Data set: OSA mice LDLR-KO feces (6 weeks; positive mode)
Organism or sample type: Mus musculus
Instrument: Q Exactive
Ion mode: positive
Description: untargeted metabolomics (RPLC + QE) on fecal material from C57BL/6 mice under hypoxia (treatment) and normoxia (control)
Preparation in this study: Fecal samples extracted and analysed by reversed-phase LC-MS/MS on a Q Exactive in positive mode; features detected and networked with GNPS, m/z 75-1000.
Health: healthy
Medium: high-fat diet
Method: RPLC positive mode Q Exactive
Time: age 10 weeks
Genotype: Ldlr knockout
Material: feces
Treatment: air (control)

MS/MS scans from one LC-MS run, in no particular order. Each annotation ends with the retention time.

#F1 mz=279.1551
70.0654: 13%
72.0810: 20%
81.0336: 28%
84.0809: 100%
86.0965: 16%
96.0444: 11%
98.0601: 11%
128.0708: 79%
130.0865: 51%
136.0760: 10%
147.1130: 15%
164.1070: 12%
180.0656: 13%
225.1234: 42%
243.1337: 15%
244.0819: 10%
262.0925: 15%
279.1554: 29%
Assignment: C11H23N2O6+; most likely C11H22N2O6 as [M+H]+. No structure assigned. RT 0.3 min.
Peak assignments: m/z 279.1554 C11H23N2O6+ (precursor); m/z 243.1337 C11H19N2O4+ loss of 2 H2O; m/z 225.1234 C11H17N2O3+ loss of 3 H2O; m/z 180.0656 C9H10NO3+ loss of C2H13NO3; m/z 164.1070 C10H14NO+ loss of CH9NO5; m/z 147.1130 C6H15N2O2+ loss of C5H8O4; m/z 136.0760 C8H10NO+ loss of C3H13NO5; m/z 130.0865 C6H12NO2+ loss of C5H11NO4; m/z 128.0708 C6H10NO2+ loss of C5H13NO4; m/z 98.0601 C5H8NO+ loss of C6H15NO5; m/z 96.0444 C5H6NO+ loss of C6H17NO5; m/z 86.0965 C5H12N+ loss of C6H11NO6; m/z 84.0809 C5H10N+ loss of C6H13NO6; m/z 81.0336 C5H5O+ loss of C6H18N2O5; m/z 72.0810 C4H10N+; m/z 70.0654 C4H8N+
Candidates for C11H22N2O6 [M+H]+, with the chance of each: NC(CCCCNCC(=O)C(O)C(O)CO)C(=O)O (40%); NC(CCCCNCC1(O)OCC(O)C1O)C(=O)O (23%); something else (37%)

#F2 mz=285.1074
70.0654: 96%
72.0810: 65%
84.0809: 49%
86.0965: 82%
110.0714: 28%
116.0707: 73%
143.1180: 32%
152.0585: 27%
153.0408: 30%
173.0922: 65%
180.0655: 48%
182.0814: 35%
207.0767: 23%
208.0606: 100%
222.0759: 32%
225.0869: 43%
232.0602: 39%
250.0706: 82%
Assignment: Composition C12H17N2O6+; not identified further. RT 0.8 min.
Peak assignments: m/z 250.0706 C12H12NO5+ loss of H2O + NH3; m/z 232.0602 C12H10NO4+ loss of 2 H2O + NH3; m/z 225.0869 C10H13N2O4+ loss of C2H4O2; m/z 222.0759 C11H12NO4+ loss of CH5NO2; m/z 208.0606 C10H10NO4+ loss of C2H7NO2; m/z 207.0767 C10H11N2O3+ loss of C2H6O3; m/z 182.0814 C9H12NO3+ loss of C3H5NO3; m/z 180.0655 C9H10NO3+ loss of C3H7NO3; m/z 173.0922 C7H13N2O3+ loss of C5H4O3; m/z 153.0408 C4H9O6+ loss of C8H8N2; m/z 116.0707 C5H10NO2+ loss of C7H7NO4; m/z 86.0965 C5H12N+ loss of C7H5NO6; m/z 84.0809 C5H10N+; m/z 72.0810 C4H10N+; m/z 70.0654 C4H8N+

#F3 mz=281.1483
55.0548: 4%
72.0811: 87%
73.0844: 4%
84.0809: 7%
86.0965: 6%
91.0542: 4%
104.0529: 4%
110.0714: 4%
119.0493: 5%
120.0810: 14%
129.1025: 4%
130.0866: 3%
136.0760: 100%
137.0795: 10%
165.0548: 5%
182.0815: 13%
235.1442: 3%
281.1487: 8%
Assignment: Composition C14H21N2O4+; not identified further. RT 0.7 min.
Peak assignments: m/z 281.1487 C14H21N2O4+ (precursor); m/z 182.0815 C9H12NO3+ loss of C5H9NO; m/z 165.0548 C9H9O3+ loss of C5H12N2O; m/z 136.0760 C8H10NO+ loss of C6H11NO3; m/z 120.0810 C8H10N+ loss of C6H11NO4; m/z 119.0493 C8H7O+ loss of C6H14N2O3; m/z 86.0965 C5H12N+ loss of C9H9NO4; m/z 84.0809 C5H10N+ loss of C9H11NO4; m/z 72.0811 C4H10N+; m/z 55.0548 C4H7+

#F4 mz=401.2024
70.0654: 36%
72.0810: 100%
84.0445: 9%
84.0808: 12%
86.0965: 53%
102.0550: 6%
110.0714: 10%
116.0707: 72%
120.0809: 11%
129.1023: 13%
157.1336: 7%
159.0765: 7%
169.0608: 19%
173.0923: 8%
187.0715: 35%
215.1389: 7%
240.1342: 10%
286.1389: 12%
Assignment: C17H29N4O7+; most likely C17H28N4O7 as [M+H]+. No structure assigned. RT 1.1 min.
Peak assignments: m/z 286.1389 C12H20N3O5+ loss of C5H9NO2; m/z 240.1342 C11H18N3O3+ loss of C6H11NO4; m/z 215.1389 C10H19N2O3+ loss of C7H10N2O4; m/z 187.0715 C7H11N2O4+; m/z 173.0923 C7H13N2O3+; m/z 169.0608 C7H9N2O3+; m/z 159.0765 C6H11N2O3+; m/z 157.1336 C8H17N2O+; m/z 129.1023 C6H13N2O+; m/z 120.0809 C8H10N+; m/z 116.0707 C5H10NO2+; m/z 110.0714 C5H8N3+; m/z 102.0550 C4H8NO2+; m/z 86.0965 C5H12N+; m/z 84.0808 C5H10N+; m/z 84.0445 C4H6NO+; m/z 72.0810 C4H10N+; m/z 70.0654 C4H8N+
Candidates for C17H28N4O7 [M+H]+, with the chance of each: CC(C)C(NC(=O)CNC(=O)C(N)CCC(=O)O)C(=O)N1CCCC1C(=O)O (in silico) (16%); something else (84%)

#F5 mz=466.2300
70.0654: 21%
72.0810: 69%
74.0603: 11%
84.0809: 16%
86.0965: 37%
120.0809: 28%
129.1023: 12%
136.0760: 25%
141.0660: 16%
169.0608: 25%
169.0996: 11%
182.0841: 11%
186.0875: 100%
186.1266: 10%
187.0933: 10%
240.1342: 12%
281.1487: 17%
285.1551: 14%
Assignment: C21H32N5O7+; most likely C21H31N5O7 as [M+H]+. No structure assigned. RT 1.4 min.
Peak assignments: m/z 285.1551 C12H21N4O4+ loss of C9H11NO3; m/z 281.1487 C14H21N2O4+ loss of C7H11N3O3; m/z 240.1342 C11H18N3O3+; m/z 186.1266 C13H16N+; m/z 186.0875 C7H12N3O3+; m/z 169.0608 C7H9N2O3+; m/z 141.0660 C6H9N2O2+; m/z 136.0760 C8H10NO+; m/z 129.1023 C6H13N2O+; m/z 120.0809 C8H10N+; m/z 86.0965 C5H12N+; m/z 84.0809 C5H10N+; m/z 74.0603 C3H8NO+; m/z 72.0810 C4H10N+; m/z 70.0654 C4H8N+

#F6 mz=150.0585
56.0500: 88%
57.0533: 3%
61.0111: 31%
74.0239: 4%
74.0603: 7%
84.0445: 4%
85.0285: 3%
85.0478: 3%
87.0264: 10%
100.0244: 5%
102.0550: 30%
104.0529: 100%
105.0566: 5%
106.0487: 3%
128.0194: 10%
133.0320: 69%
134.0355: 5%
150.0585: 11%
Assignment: Composition C5H12NO2S+; not identified further. RT 0.4 min.
Peak assignments: m/z 150.0585 C5H12NO2S+ (precursor); m/z 133.0320 C5H9O2S+ loss of NH3; m/z 104.0529 C4H10NS+ loss of CH2O2; m/z 102.0550 C4H8NO2+ loss of CH4S; m/z 87.0264 C4H7S+ loss of CH5NO2; m/z 84.0445 C4H6NO+ loss of CH6OS; m/z 74.0603 C3H8NO+ loss of C2H4OS; m/z 74.0239 C2H4NO2+ loss of C3H8S; m/z 61.0111 C2H5S+ loss of C3H7NO2; m/z 56.0500 C3H6N+ loss of C2H6O2S

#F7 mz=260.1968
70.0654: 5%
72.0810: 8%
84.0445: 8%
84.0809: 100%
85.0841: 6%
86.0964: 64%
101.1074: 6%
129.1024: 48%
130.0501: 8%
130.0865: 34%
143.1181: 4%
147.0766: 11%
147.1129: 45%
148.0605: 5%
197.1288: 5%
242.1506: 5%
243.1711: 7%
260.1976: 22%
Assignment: C12H26N3O3+; most likely C12H25N3O3 as [M+H]+. No structure assigned. Likely class: Carboxylic acids and derivatives. RT 0.4 min.
Peak assignments: m/z 260.1976 C12H26N3O3+ (precursor); m/z 243.1711 C12H23N2O3+ loss of NH3; m/z 197.1288 C10H17N2O2+ loss of C2H9NO; m/z 147.1129 C6H15N2O2+ loss of C6H11NO; m/z 147.0766 C5H11N2O3+ loss of C7H15N; m/z 143.1181 C7H15N2O+ loss of C5H11NO2; m/z 130.0865 C6H12NO2+ loss of C6H14N2O; m/z 130.0501 C5H8NO3+ loss of C7H18N2; m/z 129.1024 C6H13N2O+ loss of C6H13NO2; m/z 101.1074 C5H13N2+ loss of C7H13NO3; m/z 86.0964 C5H12N+ loss of C7H14N2O3; m/z 84.0809 C5H10N+ loss of C7H16N2O3; m/z 84.0445 C4H6NO+ loss of C8H20N2O2; m/z 72.0810 C4H10N+ loss of C8H16N2O3; m/z 70.0654 C4H8N+ loss of C8H18N2O3
Candidates for C12H25N3O3 [M+H]+, with the chance of each: leucyllysine, CC(C)CC(N)C(=O)NC(CCCCN)C(=O)O (13%); isoleucyl-lysine, CCC(C)C(N)C(=O)NC(CCCCN)C(=O)O (4%); something else (83%)

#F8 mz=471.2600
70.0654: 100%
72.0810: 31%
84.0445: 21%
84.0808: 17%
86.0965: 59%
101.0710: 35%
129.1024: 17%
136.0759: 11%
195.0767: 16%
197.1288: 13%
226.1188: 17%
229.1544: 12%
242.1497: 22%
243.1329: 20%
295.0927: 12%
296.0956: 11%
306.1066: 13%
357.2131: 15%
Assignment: C20H35N6O7+; most likely C20H34N6O7 as [M+H]+. No structure assigned. RT 1.7 min.
Peak assignments: m/z 357.2131 C16H29N4O5+ loss of C4H6N2O2; m/z 306.1066 C9H16N5O7+ loss of C11H19N; m/z 295.0927 C13H15N2O6+ loss of C7H20N4O; m/z 243.1329 C11H19N2O4+; m/z 242.1497 C11H20N3O3+; m/z 229.1544 C11H21N2O3+; m/z 226.1188 C10H16N3O3+; m/z 197.1288 C10H17N2O2+; m/z 195.0767 C9H11N2O3+; m/z 136.0759 C8H10NO+; m/z 129.1024 C6H13N2O+; m/z 101.0710 C4H9N2O+; m/z 86.0965 C5H12N+; m/z 84.0808 C5H10N+; m/z 84.0445 C4H6NO+; m/z 72.0810 C4H10N+; m/z 70.0654 C4H8N+
Candidates for C20H34N6O7 [M+H]+, with the chance of each: CC(C)CC(NC(=O)C(CCC(N)=O)NC(=O)C1CCCN1C(=O)C(N)CC(N)=O)C(=O)O (in silico) (9%); CCC(C)C(NC(=O)C(CCC(N)=O)NC(=O)C1CCCN1C(=O)C(N)CC(N)=O)C(=O)O (in silico) (4%); something else (87%)

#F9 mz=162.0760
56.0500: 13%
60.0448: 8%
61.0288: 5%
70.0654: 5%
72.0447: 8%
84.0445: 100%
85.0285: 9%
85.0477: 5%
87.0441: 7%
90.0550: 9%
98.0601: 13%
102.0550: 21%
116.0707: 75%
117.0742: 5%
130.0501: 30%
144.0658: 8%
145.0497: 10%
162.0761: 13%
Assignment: Formula C6H11NO4, ion [M+H]+. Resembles Glutamic acid gamma methyl ester (COC(=O)CCC(N)C(=O)O) but not peak for peak; possibly an isomer. RT 0.4 min.
Peak assignments: m/z 162.0761 C6H12NO4+ (precursor); m/z 145.0497 C6H9O4+ loss of NH3; m/z 144.0658 C6H10NO3+ loss of H2O; m/z 130.0501 C5H8NO3+ loss of CH4O; m/z 116.0707 C5H10NO2+ loss of CH2O2; m/z 102.0550 C4H8NO2+ loss of C2H4O2; m/z 98.0601 C5H8NO+ loss of CH2O2 + H2O; m/z 85.0285 C4H5O2+ loss of C2H7NO2; m/z 84.0445 C4H6NO+ loss of C2H6O3; m/z 56.0500 C3H6N+ loss of C3H6O4

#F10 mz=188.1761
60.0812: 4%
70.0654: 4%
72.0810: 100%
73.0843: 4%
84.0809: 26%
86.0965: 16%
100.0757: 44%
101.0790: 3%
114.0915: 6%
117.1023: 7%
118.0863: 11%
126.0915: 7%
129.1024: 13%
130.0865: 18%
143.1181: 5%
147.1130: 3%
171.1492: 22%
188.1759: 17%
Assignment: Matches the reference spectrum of N1-Acetylspermidine. Formula C9H21N3O, ion [M+H]+, structure CC(=O)NCCCNCCCCN. Isomers are not excluded. RT 0.3 min.
Peak assignments: m/z 188.1759 C9H22N3O+ (precursor); m/z 171.1492 C9H19N2O+ loss of NH3; m/z 143.1181 C7H15N2O+ loss of C2H7N; m/z 129.1024 C6H13N2O+ (piece *CNCCCNC(C)=O); m/z 117.1023 C5H13N2O+ (piece *NCCCNC(C)=O); m/z 114.0915 C6H12NO+ loss of C3H10N2; m/z 100.0757 C5H10NO+ (piece *CCCNC(C)=O); m/z 86.0965 C5H12N+ loss of C4H10N2O; m/z 84.0809 C5H10N+ loss of C4H12N2O; m/z 72.0810 C4H10N+ (piece *CCCCN); m/z 70.0654 C4H8N+ loss of C5H14N2O; m/z 60.0812 C3H10N+ loss of C6H12N2O

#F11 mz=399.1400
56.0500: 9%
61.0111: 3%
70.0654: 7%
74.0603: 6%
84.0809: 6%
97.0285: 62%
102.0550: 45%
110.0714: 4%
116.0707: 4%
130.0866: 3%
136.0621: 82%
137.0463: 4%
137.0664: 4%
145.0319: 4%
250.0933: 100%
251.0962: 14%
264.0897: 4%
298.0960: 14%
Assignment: Composition C15H23N6O5S+; not identified further. RT 0.4 min.
Peak assignments: m/z 250.0933 C10H12N5O3+ loss of C5H11NO2S; m/z 145.0319 C6H9O2S+; m/z 137.0463 C5H5N4O+; m/z 136.0621 C5H6N5+; m/z 102.0550 C4H8NO2+; m/z 97.0285 C5H5O2+; m/z 84.0809 C5H10N+; m/z 74.0603 C3H8NO+; m/z 70.0654 C4H8N+; m/z 56.0500 C3H6N+

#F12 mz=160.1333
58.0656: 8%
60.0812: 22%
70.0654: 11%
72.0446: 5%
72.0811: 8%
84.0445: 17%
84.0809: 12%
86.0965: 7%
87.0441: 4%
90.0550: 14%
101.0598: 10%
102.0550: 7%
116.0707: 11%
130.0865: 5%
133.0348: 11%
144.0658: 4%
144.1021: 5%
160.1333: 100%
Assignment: Composition C8H18NO2+; not identified further. RT 0.3 min.
Peak assignments: m/z 160.1333 C8H18NO2+ (precursor); m/z 144.1021 C7H14NO2+ loss of CH4; m/z 130.0865 C6H12NO2+ loss of C2H6; m/z 116.0707 C5H10NO2+ loss of C3H8; m/z 102.0550 C4H8NO2+ loss of C4H10; m/z 101.0598 C5H9O2+ loss of C3H9N; m/z 90.0550 C3H8NO2+ loss of C5H10; m/z 87.0441 C4H7O2+ loss of C4H11N; m/z 86.0965 C5H12N+ loss of C3H6O2; m/z 84.0809 C5H10N+ loss of C3H8O2; m/z 84.0445 C4H6NO+ loss of C4H12O; m/z 72.0811 C4H10N+ loss of C4H8O2; m/z 72.0446 C3H6NO+ loss of C5H12O; m/z 70.0654 C4H8N+ loss of C4H10O2; m/z 60.0812 C3H10N+ loss of C5H8O2; m/z 58.0656 C3H8N+ loss of C5H10O2

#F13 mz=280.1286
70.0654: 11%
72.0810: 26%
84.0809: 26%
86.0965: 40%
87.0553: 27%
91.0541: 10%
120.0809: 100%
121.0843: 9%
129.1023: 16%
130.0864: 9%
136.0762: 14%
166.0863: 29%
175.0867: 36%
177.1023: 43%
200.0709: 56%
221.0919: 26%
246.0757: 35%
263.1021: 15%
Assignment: Tentative: asparaginyl-phenylalanine (C13H17N3O4, [M+H]+), NC(=O)CC(N)C(=O)NC(Cc1ccccc1)C(=O)O, or a close isomer. RT 1.0 min.
Peak assignments: m/z 263.1021 C13H15N2O4+ loss of NH3; m/z 221.0919 C11H13N2O3+ loss of C2H5NO; m/z 200.0709 C12H10NO2+ loss of CH8N2O2; m/z 177.1023 C10H13N2O+ loss of C3H5NO3; m/z 175.0867 C10H11N2O+ loss of C3H7NO3; m/z 166.0863 C9H12NO2+ loss of C4H6N2O2; m/z 130.0864 C6H12NO2+ loss of C7H6N2O2; m/z 120.0809 C8H10N+ loss of C5H8N2O4; m/z 91.0541 C7H7+ loss of C6H11N3O4; m/z 87.0553 C3H7N2O+ loss of C10H11NO3; m/z 86.0965 C5H12N+ loss of C8H6N2O4; m/z 84.0809 C5H10N+ loss of C8H8N2O4; m/z 72.0810 C4H10N+; m/z 70.0654 C4H8N+

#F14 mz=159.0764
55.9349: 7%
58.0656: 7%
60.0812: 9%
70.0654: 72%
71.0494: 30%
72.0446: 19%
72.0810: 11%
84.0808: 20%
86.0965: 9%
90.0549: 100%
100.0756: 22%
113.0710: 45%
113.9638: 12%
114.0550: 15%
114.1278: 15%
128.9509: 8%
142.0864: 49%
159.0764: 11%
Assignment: C6H11N2O3+; most likely C6H10N2O3 as [M+H]+. No structure assigned. RT 0.8 min.
Peak assignments: m/z 159.0764 C6H11N2O3+ (precursor); m/z 114.0550 C5H8NO2+ loss of CH3NO; m/z 113.0710 C5H9N2O+ loss of CH2O2; m/z 100.0756 C5H10NO+ loss of CHNO2; m/z 90.0549 C3H8NO2+ loss of C3H3NO; m/z 84.0808 C5H10N+ loss of CHNO3; m/z 72.0810 C4H10N+ loss of C2HNO3; m/z 72.0446 C3H6NO+ loss of C3H5NO2; m/z 71.0494 C4H7O+ loss of C2H4N2O2; m/z 70.0654 C4H8N+ loss of C2H3NO3; m/z 60.0812 C3H10N+ loss of C3HNO3; m/z 58.0656 C3H8N+ loss of C3H3NO3
Candidates for C6H10N2O3 [M+H]+, with the chance of each: 6-methyl-2-oxo-1,3-diazinane-4-carboxylic acid, CC1CC(C(=O)O)NC(=O)N1 (7%); 2-(5-methyl-2-oxoimidazolidin-4-yl)acetic acid, CC1NC(=O)NC1CC(=O)O (3%); CC(=N)C(=O)NC(C)C(=O)O (in silico) (3%); something else (87%)

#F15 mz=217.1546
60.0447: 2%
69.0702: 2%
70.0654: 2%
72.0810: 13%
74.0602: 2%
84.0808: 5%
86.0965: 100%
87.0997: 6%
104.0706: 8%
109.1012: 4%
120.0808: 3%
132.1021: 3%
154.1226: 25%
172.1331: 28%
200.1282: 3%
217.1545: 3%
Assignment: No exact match. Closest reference: H-Leu-Ile-OH, CCC(C)C(NC(=O)C(N)CC(C)C)C(=O)O ([M+H]+ 245.1860), shifted by -28.0313 (-C2H4). That gives C10H20N2O3 ([M+H]+). The scaffold is a hypothesis. RT 1.3 min.
Peak assignments: m/z 217.1545 C10H21N2O3+ (precursor); m/z 132.1021 C6H14NO2+ loss of C4H7NO; m/z 120.0808 C8H10N+ loss of C2H11NO3; m/z 104.0706 C4H10NO2+ loss of C6H11NO; m/z 86.0965 C5H12N+ loss of C5H9NO3; m/z 84.0808 C5H10N+ loss of C5H11NO3; m/z 72.0810 C4H10N+ loss of C6H11NO3; m/z 70.0654 C4H8N+ loss of C6H13NO3; m/z 69.0702 C5H9+ loss of C5H12N2O3

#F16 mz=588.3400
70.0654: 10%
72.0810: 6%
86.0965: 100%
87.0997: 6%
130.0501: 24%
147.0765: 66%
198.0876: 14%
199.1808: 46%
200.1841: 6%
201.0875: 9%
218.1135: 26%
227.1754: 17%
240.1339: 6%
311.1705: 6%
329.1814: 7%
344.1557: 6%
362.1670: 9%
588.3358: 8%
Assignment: C25H46N7O9+; most likely C25H45N7O9 as [M+H]+. No structure assigned. RT 1.5 min.
Peak assignments: m/z 588.3358 C25H46N7O9+ (precursor); m/z 362.1670 C13H24N5O7+; m/z 240.1339 C11H18N3O3+; m/z 227.1754 C12H23N2O2+; m/z 199.1808 C11H23N2O+; m/z 198.0876 C8H12N3O3+; m/z 147.0765 C5H11N2O3+; m/z 130.0501 C5H8NO3+; m/z 86.0965 C5H12N+; m/z 72.0810 C4H10N+; m/z 70.0654 C4H8N+

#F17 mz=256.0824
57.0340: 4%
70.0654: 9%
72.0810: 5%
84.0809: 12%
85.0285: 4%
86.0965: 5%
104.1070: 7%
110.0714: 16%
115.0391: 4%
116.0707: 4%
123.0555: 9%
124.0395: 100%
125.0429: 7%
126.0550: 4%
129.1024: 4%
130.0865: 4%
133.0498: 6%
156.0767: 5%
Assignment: Composition C11H14NO6+; not identified further. RT 0.4 min.
Peak assignments: m/z 133.0498 C5H9O4+ loss of C6H5NO2; m/z 124.0395 C6H6NO2+ loss of C5H8O4; m/z 84.0809 C5H10N+ loss of C6H4O6; m/z 72.0810 C4H10N+ loss of C7H4O6; m/z 70.0654 C4H8N+ loss of C7H6O6
Candidates, with the chance of each: ribosylnicotinic acid, O=C([O-])c1ccc[n+](C2OC(CO)C(O)C2O)c1 as [M]+ (30%); O=C([O-])c1ccc[n+](C2OCC(O)C(O)C2O)c1 as [M+H]+ (4%); something else (66%)

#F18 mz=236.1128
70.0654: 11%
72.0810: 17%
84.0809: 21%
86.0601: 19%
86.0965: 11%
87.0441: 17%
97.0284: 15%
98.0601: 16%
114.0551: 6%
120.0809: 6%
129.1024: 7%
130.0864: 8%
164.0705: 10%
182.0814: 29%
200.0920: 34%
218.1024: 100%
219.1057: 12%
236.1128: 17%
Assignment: C9H18NO6+; most likely C9H17NO6 as [M+H]+. No structure assigned. RT 0.4 min.
Peak assignments: m/z 236.1128 C9H18NO6+ (precursor); m/z 218.1024 C9H16NO5+ loss of H2O; m/z 200.0920 C9H14NO4+ loss of 2 H2O; m/z 182.0814 C9H12NO3+ loss of 3 H2O; m/z 164.0705 C9H10NO2+ loss of H8O4; m/z 130.0864 C6H12NO2+ loss of C3H6O4; m/z 120.0809 C8H10N+ loss of CH8O6; m/z 114.0551 C5H8NO2+ loss of C4H10O4; m/z 98.0601 C5H8NO+ loss of C4H10O5; m/z 97.0284 C5H5O2+ loss of C4H13NO4; m/z 87.0441 C4H7O2+ loss of C5H11NO4; m/z 86.0965 C5H12N+ loss of C4H6O6; m/z 86.0601 C4H8NO+ loss of C5H10O5; m/z 84.0809 C5H10N+ loss of C4H8O6; m/z 72.0810 C4H10N+ loss of C5H8O6; m/z 70.0654 C4H8N+ loss of C5H10O6

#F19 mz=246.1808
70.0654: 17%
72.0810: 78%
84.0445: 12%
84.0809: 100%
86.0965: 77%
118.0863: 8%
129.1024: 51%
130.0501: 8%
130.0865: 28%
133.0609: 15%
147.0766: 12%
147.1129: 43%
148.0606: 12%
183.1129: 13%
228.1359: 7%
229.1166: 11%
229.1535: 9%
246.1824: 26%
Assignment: C11H24N3O3+; most likely C11H23N3O3 as [M+H]+. No structure assigned. RT 0.4 min.
Peak assignments: m/z 246.1824 C11H24N3O3+ (precursor); m/z 229.1535 C11H21N2O3+ loss of NH3; m/z 183.1129 C9H15N2O2+ loss of C2H9NO; m/z 147.1129 C6H15N2O2+ loss of C5H9NO; m/z 147.0766 C5H11N2O3+ loss of C6H13N; m/z 133.0609 C4H9N2O3+ loss of C7H15N; m/z 130.0865 C6H12NO2+ loss of C5H12N2O; m/z 130.0501 C5H8NO3+ loss of C6H16N2; m/z 129.1024 C6H13N2O+ loss of C5H11NO2; m/z 118.0863 C5H12NO2+ loss of C6H12N2O; m/z 86.0965 C5H12N+ loss of C6H12N2O3; m/z 84.0809 C5H10N+ loss of C6H14N2O3; m/z 84.0445 C4H6NO+ loss of C7H18N2O2; m/z 72.0810 C4H10N+ loss of C7H14N2O3; m/z 70.0654 C4H8N+ loss of C7H16N2O3
Candidates for C11H23N3O3 [M+H]+, with the chance of each: Valyllysine, CC(C)C(N)C(=O)NC(CCCCN)C(=O)O (39%); Lysylvaline, CC(C)C(NC(=O)C(N)CCCCN)C(=O)O (5%); something else (56%)

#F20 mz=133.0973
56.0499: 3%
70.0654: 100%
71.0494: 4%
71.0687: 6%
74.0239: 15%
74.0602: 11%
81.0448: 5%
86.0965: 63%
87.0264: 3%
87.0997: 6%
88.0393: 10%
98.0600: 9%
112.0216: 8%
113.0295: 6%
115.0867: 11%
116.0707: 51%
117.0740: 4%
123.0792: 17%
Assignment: Composition C5H13N2O2+; not identified further. Likely class: Carboxylic acids and derivatives. RT 0.3 min.
Peak assignments: m/z 116.0707 C5H10NO2+ loss of NH3; m/z 115.0867 C5H11N2O+ loss of H2O; m/z 98.0600 C5H8NO+ loss of H2O + NH3; m/z 88.0393 C3H6NO2+ loss of C2H7N; m/z 81.0448 C4H5N2+ loss of CH8O2; m/z 74.0602 C3H8NO+ loss of C2H5NO; m/z 74.0239 C2H4NO2+ loss of C3H9N; m/z 70.0654 C4H8N+ loss of CH5NO2

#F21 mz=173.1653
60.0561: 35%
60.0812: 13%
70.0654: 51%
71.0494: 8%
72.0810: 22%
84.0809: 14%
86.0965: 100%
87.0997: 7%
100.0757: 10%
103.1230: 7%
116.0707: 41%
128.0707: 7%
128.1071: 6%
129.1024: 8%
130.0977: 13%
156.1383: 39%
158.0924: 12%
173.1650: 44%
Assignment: C9H21N2O+; most likely C9H20N2O as [M+H]+. No structure assigned. Likely class: Carboximidic acids and derivatives. RT 0.5 min.
Peak assignments: m/z 173.1650 C9H21N2O+ (precursor); m/z 156.1383 C9H18NO+ loss of NH3; m/z 129.1024 C6H13N2O+ loss of C3H8; m/z 128.1071 C7H14NO+ loss of C2H7N; m/z 103.1230 C5H15N2+ loss of C4H6O; m/z 100.0757 C5H10NO+ loss of C4H11N; m/z 86.0965 C5H12N+ loss of C4H9NO; m/z 84.0809 C5H10N+ loss of C4H11NO; m/z 72.0810 C4H10N+ loss of C5H11NO; m/z 71.0494 C4H7O+ loss of C5H14N2; m/z 70.0654 C4H8N+ loss of C5H13NO; m/z 60.0812 C3H10N+ loss of C6H11NO

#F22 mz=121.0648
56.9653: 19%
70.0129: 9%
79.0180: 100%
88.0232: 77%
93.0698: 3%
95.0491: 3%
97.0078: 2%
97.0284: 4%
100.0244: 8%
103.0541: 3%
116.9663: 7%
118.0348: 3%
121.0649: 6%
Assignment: Composition C8H9O+; not identified further. RT 0.3 min.
Peak assignments: m/z 121.0649 C8H9O+ (precursor); m/z 79.0180 C5H3O+ loss of C3H6

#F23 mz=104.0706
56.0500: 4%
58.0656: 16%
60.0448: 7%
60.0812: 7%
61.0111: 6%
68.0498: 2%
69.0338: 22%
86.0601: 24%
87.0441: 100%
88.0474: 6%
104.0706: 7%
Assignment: [M+H]+ of gamma-Aminobutyric acid (C4H9NO2); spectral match. NCCCC(=O)O Ambiguous: 3-aminoisobutanoic acid (CC(CN)C(=O)O) fits too. RT 0.8 min.
Peak assignments: m/z 104.0706 C4H10NO2+ (precursor); m/z 87.0441 C4H7O2+ loss of NH3; m/z 86.0601 C4H8NO+ loss of H2O; m/z 69.0338 C4H5O+ loss of H2O + NH3; m/z 68.0498 C4H6N+ loss of 2 H2O; m/z 60.0812 C3H10N+ loss of CO2

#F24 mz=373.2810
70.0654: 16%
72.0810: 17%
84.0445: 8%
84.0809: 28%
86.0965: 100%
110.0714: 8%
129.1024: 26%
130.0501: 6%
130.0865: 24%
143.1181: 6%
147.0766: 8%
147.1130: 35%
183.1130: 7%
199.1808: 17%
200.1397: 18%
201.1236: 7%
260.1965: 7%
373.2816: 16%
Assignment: Tentative: isoleucylisoleucyllysine (C18H36N4O4, [M+H]+), CCC(C)C(N)C(=O)NC(C(=O)NC(CCCCN)C(=O)O)C(C)CC, or a close isomer. RT 0.6 min.
Peak assignments: m/z 373.2816 C18H37N4O4+ (precursor); m/z 260.1965 C12H26N3O3+ loss of C6H11NO; m/z 199.1808 C11H23N2O+ loss of C7H14N2O3; m/z 183.1130 C9H15N2O2+ loss of C9H22N2O2; m/z 147.1130 C6H15N2O2+; m/z 130.0865 C6H12NO2+; m/z 130.0501 C5H8NO3+; m/z 129.1024 C6H13N2O+; m/z 110.0714 C5H8N3+; m/z 86.0965 C5H12N+; m/z 84.0809 C5H10N+; m/z 84.0445 C4H6NO+; m/z 72.0810 C4H10N+; m/z 70.0654 C4H8N+

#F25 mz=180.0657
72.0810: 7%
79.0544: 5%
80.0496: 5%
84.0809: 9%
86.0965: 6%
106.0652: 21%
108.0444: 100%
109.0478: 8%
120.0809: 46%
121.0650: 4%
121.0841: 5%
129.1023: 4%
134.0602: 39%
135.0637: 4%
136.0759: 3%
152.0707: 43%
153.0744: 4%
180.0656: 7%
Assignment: Composition C9H10NO3+; not identified further. RT 1.5 min.
Peak assignments: m/z 180.0656 C9H10NO3+ (precursor); m/z 152.0707 C8H10NO2+ loss of CO; m/z 134.0602 C8H8NO+ loss of CH2O2; m/z 108.0444 C6H6NO+ loss of C3H4O2; m/z 106.0652 C7H8N+ loss of C2H2O3; m/z 80.0496 C5H6N+ loss of C4H4O3; m/z 79.0544 C6H7+ loss of C3H3NO3
Candidates, with the chance of each: 2-[2-formyl-5-(hydroxymethyl)pyrrol-1-yl]propanoic acid, CC(C(=O)O)n1c(C=O)ccc1CO as [M+H-H2O]+ (in silico) (12%); CC1C(=O)OCc2ccc(C=O)n21 as [M+H]+ (8%); something else (80%)

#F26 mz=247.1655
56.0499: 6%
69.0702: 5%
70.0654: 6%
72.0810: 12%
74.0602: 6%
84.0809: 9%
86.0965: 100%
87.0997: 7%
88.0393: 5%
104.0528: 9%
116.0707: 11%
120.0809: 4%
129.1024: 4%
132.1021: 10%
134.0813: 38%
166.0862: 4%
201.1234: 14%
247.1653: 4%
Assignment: C11H23N2O4+; most likely C11H22N2O4 as [M+H]+. No structure assigned. RT 0.9 min.
Peak assignments: m/z 247.1653 C11H23N2O4+ (precursor); m/z 201.1234 C9H17N2O3+ loss of C2H6O; m/z 166.0862 C9H12NO2+ loss of C2H11NO2; m/z 134.0813 C5H12NO3+ loss of C6H11NO; m/z 132.1021 C6H14NO2+ loss of C5H9NO2; m/z 129.1024 C6H13N2O+ loss of C5H10O3; m/z 116.0707 C5H10NO2+ loss of C6H13NO2; m/z 88.0393 C3H6NO2+ loss of C8H17NO2; m/z 86.0965 C5H12N+ loss of C6H11NO4; m/z 84.0809 C5H10N+ loss of C6H13NO4; m/z 74.0602 C3H8NO+ loss of C8H15NO3; m/z 72.0810 C4H10N+ loss of C7H13NO4; m/z 70.0654 C4H8N+ loss of C7H15NO4; m/z 69.0702 C5H9+ loss of C6H14N2O4; m/z 56.0499 C3H6N+ loss of C8H17NO4

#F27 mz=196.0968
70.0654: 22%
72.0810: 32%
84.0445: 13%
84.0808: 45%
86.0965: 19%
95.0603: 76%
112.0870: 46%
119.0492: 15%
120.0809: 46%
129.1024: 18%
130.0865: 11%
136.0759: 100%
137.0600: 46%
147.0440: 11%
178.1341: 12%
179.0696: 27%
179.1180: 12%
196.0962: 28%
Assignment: C10H14NO3+; most likely C10H13NO3 as [M+H]+. No structure assigned. RT 0.8 min.
Peak assignments: m/z 196.0962 C10H14NO3+ (precursor); m/z 179.0696 C10H11O3+ loss of NH3; m/z 147.0440 C9H7O2+ loss of CH7NO; m/z 137.0600 C8H9O2+ loss of C2H5NO; m/z 136.0759 C8H10NO+ loss of C2H4O2; m/z 130.0865 C6H12NO2+ loss of C4H2O; m/z 120.0809 C8H10N+ loss of C2H4O3; m/z 119.0492 C8H7O+ loss of C2H7NO2; m/z 84.0808 C5H10N+ loss of C5H4O3; m/z 84.0445 C4H6NO+ loss of C6H8O2; m/z 72.0810 C4H10N+ loss of C6H4O3; m/z 70.0654 C4H8N+ loss of C6H6O3
Candidates for C10H13NO3 [M+H]+, with the chance of each: Tyrosine methyl ester, COC(=O)C(N)Cc1ccc(O)cc1 (21%); something else (79%)

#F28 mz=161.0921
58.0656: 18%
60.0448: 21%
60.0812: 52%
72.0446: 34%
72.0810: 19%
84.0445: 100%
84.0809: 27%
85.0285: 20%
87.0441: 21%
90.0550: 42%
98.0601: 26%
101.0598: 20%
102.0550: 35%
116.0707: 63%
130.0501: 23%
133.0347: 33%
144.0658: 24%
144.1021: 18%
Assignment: C6H13N2O3+; most likely C6H12N2O3 as [M+H]+. No structure assigned. RT 0.3 min.
Peak assignments: m/z 144.0658 C6H10NO3+ loss of NH3; m/z 130.0501 C5H8NO3+ loss of CH5N; m/z 116.0707 C5H10NO2+ loss of CH3NO; m/z 102.0550 C4H8NO2+ loss of C2H5NO; m/z 101.0598 C5H9O2+ loss of CH4N2O; m/z 98.0601 C5H8NO+ loss of CH5NO2; m/z 90.0550 C3H8NO2+ loss of C3H5NO; m/z 87.0441 C4H7O2+ loss of C2H6N2O; m/z 85.0285 C4H5O2+ loss of C2H8N2O; m/z 84.0809 C5H10N+ loss of CH3NO3; m/z 84.0445 C4H6NO+ loss of C2H7NO2; m/z 72.0810 C4H10N+ loss of C2H3NO3; m/z 72.0446 C3H6NO+ loss of C3H7NO2; m/z 60.0812 C3H10N+ loss of C3H3NO3; m/z 60.0448 C2H6NO+ loss of C4H7NO2; m/z 58.0656 C3H8N+ loss of C3H5NO3
